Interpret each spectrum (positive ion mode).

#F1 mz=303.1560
303.156 100 precursor
217.085 68 C13H13O3+
285.146 31 C18H21O3+
215.105 23 C14H15O2+
233.116 11 C14H17O3+
191.069 7 C11H11O3+
257.151 7 C17H21O2+
261.146 5 C16H21O3+
189.089 5 C12H13O2+
205.120 3
192.100 2
270.123 2
161.094 2
191.105 2
95.085 2
242.092 2
133.100 2
219.099 2
173.059 2
161.059 2
173.094 1
109.100 1
Annotation?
Composition C18H23O4+; not identified further. Confidence 1.00. Observed at 4.8 min.

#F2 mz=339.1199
339.120 100 precursor
297.110 17 C18H17O4+
311.124 12
294.123 8 C19H18O3+•
133.064 6 C9H9O+
269.114 4 C17H17O3+
280.106 4 C18H16O3+•
145.100 2 C11H13+
109.100 2 C8H13+
107.085 2 C8H11+
171.116 2 C13H15+
321.144 2
240.076 2 C15H12O3+•
119.085 2 C9H11+
296.101 2
81.070 2 C6H9+
95.085 1 C7H11+
130.158 1
241.085 1 C15H13O3+
143.024 1
279.097 1
283.128 1
155.153 1
99.091 1
251.069 1 C16H11O3+
91.053 1 C7H7+
105.069 1 C8H9+
170.116 1
107.931 1
85.095 1
What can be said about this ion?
Composition C20H19O5+; not identified further. Confidence 0.99. Observed at 4.8 min.

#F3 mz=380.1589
279.040 100 C14H12ClO4+
156.056 61 C8H11ClN+
105.069 58 C8H9+
170.983 54 C7H4ClO3+
321.086 47 C17H18ClO4+
230.056 39 C10H13ClNO3+
149.095 26 C10H13O+
195.121 21
145.999 20 C5H5ClNO2+
184.051 20 C9H11ClNO+
89.059 18
213.030 14 C10H10ClO3+
133.085 12
171.056 12 C9H12ClO+
319.143 12 C19H24ClO2+
363.308 9
107.085 9 C8H11+
212.045 9 C10H11ClNO2+
363.132 5 C20H24ClO4+
187.049 4
109.064 4 C7H9O+
194.080 4
130.988 4
151.111 4
176.069 4
261.065 4
163.094 3
271.168 3
79.054 3
85.101 3
162.090 3
165.823 2
202.062 2
168.960 2
168.944 2
363.252 2
Which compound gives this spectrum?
Composition C20H27ClNO4+; not identified further. Another ion of the same compound would help confirm this. Confidence 0.93. Observed at 5.4 min.

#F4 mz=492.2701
147.079 100 C10H11O+
457.234 92 C30H33O4+
189.126 35 C13H17O+
217.120 18 C14H17O2+
309.146 16 C20H21O3+
447.249 14 C29H35O4+
475.245 14 C30H35O5+
293.151 13 C20H21O2+
187.110 12 C13H15O+
405.203 11 C26H29O4+
257.115 11 C16H17O3+
215.068 10 C13H11O3+
281.151 9 C19H21O2+
233.079 8 C13H13O4+
249.088 8 C17H13O2+
429.238 8 C29H33O3+
433.196 8 C27H29O5+
269.116 6 C17H17O3+
211.110 6 C15H15O+
239.105 6 C16H15O2+
387.193 5 C26H27O3+
217.085 5 C13H13O3+
415.180 5
291.136 5 C20H19O2+
267.135 5 C18H19O2+
197.094 5 C14H13O+
137.059 4 C8H9O2+
201.126 4 C14H17O+
241.157 4
179.105 4
163.110 4
269.151 3
255.099 3
363.157 3
159.079 3
439.222 3
Best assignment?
Ion C30H38NO5+, likely [M+NH4]+ of C30H34O5; structure open. Confidence 0.91. Observed at 6.1 min.

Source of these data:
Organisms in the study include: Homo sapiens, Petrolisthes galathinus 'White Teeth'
Acquired on: Q Exactive
Extract: methanol-water (1:1)
Method: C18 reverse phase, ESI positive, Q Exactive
Study: phase2 1000 teeth
Tags: Teeth, Stains
